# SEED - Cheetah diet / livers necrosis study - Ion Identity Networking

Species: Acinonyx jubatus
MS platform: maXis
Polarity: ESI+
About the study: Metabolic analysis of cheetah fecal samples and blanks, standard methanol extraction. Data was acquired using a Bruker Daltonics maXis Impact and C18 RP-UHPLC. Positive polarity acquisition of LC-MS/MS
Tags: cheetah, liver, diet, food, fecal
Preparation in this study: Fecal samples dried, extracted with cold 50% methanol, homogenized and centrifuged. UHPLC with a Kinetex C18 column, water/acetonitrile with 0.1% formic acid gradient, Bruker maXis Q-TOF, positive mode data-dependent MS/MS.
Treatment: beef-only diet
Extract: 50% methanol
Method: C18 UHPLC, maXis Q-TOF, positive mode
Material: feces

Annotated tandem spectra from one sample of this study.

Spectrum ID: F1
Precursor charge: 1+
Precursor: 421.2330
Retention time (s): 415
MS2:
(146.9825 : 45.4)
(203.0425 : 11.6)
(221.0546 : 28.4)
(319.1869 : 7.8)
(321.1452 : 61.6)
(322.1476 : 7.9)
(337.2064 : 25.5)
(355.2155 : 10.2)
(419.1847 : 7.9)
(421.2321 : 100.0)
[M+Na]+ of C18H39O7P: Tri(butoxyethyl)phosphate, CCCCOCCOP(=O)(OCCOCCCC)OCCOCCCC, or an isomer much like it. Class: Organic phosphoric acids and derivatives.
Candidates for C18H39O7P [M+Na]+, with the chance of each: Tri(butoxyethyl)phosphate, CCCCOCCOP(=O)(OCCOCCCC)OCCOCCCC 51% | none of these 49%
Peak assignments: 146.9825 C2H5NaO4P+ | 221.0546 C6H15NaO5P+ | 321.1452 C12H27NaO6P+ | 421.2321 precursor

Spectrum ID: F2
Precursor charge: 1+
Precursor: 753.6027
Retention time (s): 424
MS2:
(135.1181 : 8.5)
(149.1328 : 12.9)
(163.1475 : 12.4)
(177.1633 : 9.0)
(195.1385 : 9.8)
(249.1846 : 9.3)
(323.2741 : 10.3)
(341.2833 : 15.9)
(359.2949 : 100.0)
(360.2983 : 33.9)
Composition C48H81O6+; not identified further. Class: Steroids and steroid derivatives.
Peak assignments: 149.1328 C11H17+ | 163.1475 C12H19+ | 177.1633 C13H21+ | 195.1385 C12H19O2+ | 249.1846 C16H25O2+ | 323.2741 C24H35+ | 341.2833 C24H37O+ | 359.2949 C24H39O2+

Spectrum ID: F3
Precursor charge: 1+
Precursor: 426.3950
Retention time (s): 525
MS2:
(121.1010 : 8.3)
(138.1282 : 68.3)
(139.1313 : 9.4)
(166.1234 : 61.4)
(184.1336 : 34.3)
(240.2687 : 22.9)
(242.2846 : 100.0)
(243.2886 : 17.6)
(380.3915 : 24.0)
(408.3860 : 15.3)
Ion C26H52NO3+, likely [M+H]+ of C26H51NO3; structure open. Class: Fatty Acyls.
Candidates for C26H51NO3 [M+H]+, with the chance of each: CCCCCCCCCCCCCCCCNC(=O)CCCCCCCCC(=O)O (in silico) 18% | none of these 82%
Peak assignments: 121.1010 C9H13+ | 138.1282 C9H16N+ | 166.1234 C10H16NO+ | 184.1336 C10H18NO2+ | 240.2687 C16H34N+ | 242.2846 C16H36N+

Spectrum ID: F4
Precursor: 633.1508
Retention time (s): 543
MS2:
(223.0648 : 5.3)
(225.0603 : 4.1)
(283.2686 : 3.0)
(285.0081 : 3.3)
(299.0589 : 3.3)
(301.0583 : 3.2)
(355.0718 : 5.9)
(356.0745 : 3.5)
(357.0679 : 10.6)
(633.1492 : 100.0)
Unassigned.

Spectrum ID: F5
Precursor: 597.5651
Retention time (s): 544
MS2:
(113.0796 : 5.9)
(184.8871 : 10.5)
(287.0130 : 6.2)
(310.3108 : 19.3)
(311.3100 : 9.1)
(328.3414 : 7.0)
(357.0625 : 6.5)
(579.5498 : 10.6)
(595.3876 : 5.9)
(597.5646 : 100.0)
No confident match or formula.

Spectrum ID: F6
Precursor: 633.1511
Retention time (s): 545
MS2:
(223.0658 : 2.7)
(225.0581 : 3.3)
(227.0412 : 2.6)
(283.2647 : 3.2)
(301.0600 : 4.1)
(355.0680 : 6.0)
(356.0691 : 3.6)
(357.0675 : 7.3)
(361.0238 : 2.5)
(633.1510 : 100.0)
Unassigned.

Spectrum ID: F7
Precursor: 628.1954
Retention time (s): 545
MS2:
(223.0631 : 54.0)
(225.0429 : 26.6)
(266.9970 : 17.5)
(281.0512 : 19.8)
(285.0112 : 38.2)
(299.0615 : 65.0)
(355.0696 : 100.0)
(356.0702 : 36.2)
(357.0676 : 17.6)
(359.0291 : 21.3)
No confident match or formula.

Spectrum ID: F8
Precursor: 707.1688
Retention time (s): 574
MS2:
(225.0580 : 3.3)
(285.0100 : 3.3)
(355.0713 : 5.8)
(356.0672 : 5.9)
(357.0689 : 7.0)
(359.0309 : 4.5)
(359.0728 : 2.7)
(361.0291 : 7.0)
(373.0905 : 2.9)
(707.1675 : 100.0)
Not annotated.

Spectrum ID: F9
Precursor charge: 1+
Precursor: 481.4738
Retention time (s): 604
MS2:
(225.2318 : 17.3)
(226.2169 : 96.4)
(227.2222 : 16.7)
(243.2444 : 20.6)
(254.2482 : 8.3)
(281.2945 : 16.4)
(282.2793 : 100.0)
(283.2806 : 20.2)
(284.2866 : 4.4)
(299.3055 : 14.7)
Ion C30H61N2O2+, likely [M+H]+ of C30H60N2O2; structure open.
Candidates for C30H60N2O2 [M+H]+, with the chance of each: CCCCCCCCCCCCCCCC(=O)NCCNC(=O)CCCCCCCCCCC (in silico) 18% | none of these 82%
Peak assignments: 226.2169 C14H28NO+ | 243.2444 C14H31N2O+ | 254.2482 C16H32NO+ | 281.2945 C18H37N2+ | 282.2793 C18H36NO+ | 299.3055 C18H39N2O+

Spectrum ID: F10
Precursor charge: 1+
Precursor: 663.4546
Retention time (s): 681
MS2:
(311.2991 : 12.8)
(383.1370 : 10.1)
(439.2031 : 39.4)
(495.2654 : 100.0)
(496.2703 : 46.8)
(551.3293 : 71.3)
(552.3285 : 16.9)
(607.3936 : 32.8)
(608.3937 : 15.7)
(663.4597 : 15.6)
Level 2: Tris(2,4-di-tert-butylphenyl)phosphate | C42H63O4P | [M+H]+ | CC(C)(C)c1ccc(OP(=O)(Oc2ccc(C(C)(C)C)cc2C(C)(C)C)Oc2ccc(C(C)(C)C)cc2C(C)(C)C)c(C(C)(C)C)c1.
Peak assignments: 439.2031 C26H32O4P+ | 495.2654 C30H40O4P+ | 551.3293 C34H48O4P+ | 607.3936 C38H56O4P+ loss of C4H8 | 663.4597 precursor
